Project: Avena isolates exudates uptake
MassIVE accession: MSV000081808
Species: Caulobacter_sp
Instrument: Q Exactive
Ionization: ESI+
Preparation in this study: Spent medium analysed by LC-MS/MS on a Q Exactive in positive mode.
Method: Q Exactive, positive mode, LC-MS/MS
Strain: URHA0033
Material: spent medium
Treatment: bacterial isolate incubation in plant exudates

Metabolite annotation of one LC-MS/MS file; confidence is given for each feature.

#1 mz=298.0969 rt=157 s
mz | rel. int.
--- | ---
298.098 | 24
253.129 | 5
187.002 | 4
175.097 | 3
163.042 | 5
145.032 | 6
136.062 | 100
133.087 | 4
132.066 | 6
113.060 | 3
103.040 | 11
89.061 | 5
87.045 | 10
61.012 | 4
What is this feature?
Level 3: C11H15N5O3S | [M+H]+ | 5'-methylthioadenosine or isomer | CSCC1OC(n2cnc3c(N)ncnc32)C(O)C1O

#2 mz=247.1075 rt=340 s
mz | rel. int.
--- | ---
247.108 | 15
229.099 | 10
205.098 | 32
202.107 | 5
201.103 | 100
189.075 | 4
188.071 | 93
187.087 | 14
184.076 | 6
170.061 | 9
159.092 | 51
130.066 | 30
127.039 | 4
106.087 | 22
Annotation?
Level 4: C13H15N2O3+.

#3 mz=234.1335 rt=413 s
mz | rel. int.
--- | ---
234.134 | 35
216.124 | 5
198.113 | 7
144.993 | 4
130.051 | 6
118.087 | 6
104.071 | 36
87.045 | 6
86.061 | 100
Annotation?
Putatively Hopantenic acid (C10H19NO5, [M+H]+): OC(=O)CCCNC(=O)C(O)C(C)(C)CO

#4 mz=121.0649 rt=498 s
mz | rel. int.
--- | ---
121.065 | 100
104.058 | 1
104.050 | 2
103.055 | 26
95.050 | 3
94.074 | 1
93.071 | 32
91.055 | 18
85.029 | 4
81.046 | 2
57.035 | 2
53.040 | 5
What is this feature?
Precursor ion composition C8H9O+; no structure assigned.

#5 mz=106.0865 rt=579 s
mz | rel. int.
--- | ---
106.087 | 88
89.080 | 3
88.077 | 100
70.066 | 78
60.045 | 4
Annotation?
Putatively Diethanolamine (C4H11NO2, [M+H]+): OCCNCCO

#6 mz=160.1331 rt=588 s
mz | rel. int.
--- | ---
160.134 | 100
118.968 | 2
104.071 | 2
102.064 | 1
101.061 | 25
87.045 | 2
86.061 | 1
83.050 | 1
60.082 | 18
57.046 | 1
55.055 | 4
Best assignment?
C8H17NO2, seen as [M+H]+. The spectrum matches 5-Aminovaleric acid betaine, O=C([O-])CCCC[N+](C)(C)C (MSI level 2). The isomer 4-aminovaleric acid betaine (CC(CCC(=O)[O-])[N+](C)(C)C) fits about as well. Class: Fatty Acyls.

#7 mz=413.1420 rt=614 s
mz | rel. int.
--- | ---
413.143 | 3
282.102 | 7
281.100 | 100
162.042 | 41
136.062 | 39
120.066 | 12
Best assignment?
N6-Threonylcarbamoyladenosine, C15H20N6O8, [M+H]+, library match (level 2). SMILES CC(O)C(NC(=O)Nc1ncnc2c1ncn2C1OC(CO)C(O)C1O)C(=O)O. Class: Purine nucleosides.

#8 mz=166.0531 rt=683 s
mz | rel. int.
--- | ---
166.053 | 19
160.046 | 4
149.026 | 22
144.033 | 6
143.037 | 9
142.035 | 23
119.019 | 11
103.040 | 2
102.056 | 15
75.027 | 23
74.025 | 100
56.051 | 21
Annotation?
Putatively Methionine sulfoxide (C5H11NO3S, [M+H]+): C[S+]([O-])CCC(N)C(=O)O. Belongs to Organic acids and derivatives > Carboxylic acids and derivatives.

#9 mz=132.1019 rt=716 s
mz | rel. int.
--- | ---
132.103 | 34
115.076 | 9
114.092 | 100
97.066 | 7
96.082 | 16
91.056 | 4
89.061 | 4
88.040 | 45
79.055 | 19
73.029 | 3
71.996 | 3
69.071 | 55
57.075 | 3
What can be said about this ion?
Tentative: Aminocaproic acid (C6H13NO2, [M+H]+), C(CN)CCCC(=O)O, or a close isomer.

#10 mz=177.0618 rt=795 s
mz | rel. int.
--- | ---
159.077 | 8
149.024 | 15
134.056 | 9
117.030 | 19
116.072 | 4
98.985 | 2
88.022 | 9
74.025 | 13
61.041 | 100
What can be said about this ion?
Neutral formula C4H8N4O4 ([M+H]+); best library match Allantoic acid, SMILES N=C(O)NC(NC(=N)O)C(=O)O. (Organic acids and derivatives > Carboxylic acids and derivatives)

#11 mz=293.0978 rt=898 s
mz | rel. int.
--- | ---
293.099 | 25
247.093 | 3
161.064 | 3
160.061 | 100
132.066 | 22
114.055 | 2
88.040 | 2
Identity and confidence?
EDTA, C10H16N2O8, [M+H]+, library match (level 2). SMILES OC(=O)CN(CCN(CC(=O)O)CC(=O)O)CC(=O)O. (Organic acids and derivatives / Carboxylic acids and derivatives)

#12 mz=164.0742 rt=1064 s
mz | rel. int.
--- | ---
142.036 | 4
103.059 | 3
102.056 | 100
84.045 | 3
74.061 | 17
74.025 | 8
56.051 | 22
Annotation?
S-methylmethionine, C6H14NO2S, [M]+, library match (level 2). SMILES C[S+](C)CCC(N)C(=O)O Regioisomers cannot be ruled out by MS2. Class: Organic acids and derivatives / Carboxylic acids and derivatives.

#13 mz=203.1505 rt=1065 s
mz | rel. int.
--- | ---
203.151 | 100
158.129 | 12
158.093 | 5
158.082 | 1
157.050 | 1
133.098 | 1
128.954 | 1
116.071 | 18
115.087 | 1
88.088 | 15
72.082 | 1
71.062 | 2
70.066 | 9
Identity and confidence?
Level 2: N,N-dimethylarginine | C8H18N4O2 | [M+H]+ | CN(C)C(N)=NCCCC(N)C(=O)O. (Organic acids and derivatives / Carboxylic acids and derivatives)

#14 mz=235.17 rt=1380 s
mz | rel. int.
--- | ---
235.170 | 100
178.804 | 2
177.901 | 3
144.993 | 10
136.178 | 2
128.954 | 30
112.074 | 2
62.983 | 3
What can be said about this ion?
No annotation.

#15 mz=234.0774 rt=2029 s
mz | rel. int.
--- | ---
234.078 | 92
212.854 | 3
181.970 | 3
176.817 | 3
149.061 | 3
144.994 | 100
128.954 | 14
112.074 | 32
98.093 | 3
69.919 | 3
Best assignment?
Not annotated.

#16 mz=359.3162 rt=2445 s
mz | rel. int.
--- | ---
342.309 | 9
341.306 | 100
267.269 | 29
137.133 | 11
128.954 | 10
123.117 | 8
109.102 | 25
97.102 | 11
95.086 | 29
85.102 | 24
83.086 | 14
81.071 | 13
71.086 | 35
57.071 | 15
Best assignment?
Tentative: MG 18:0 (C21H42O4, [M+H]+). Branching and the place of the chain on the backbone are not determined. Compound class: monoacylglycerol.
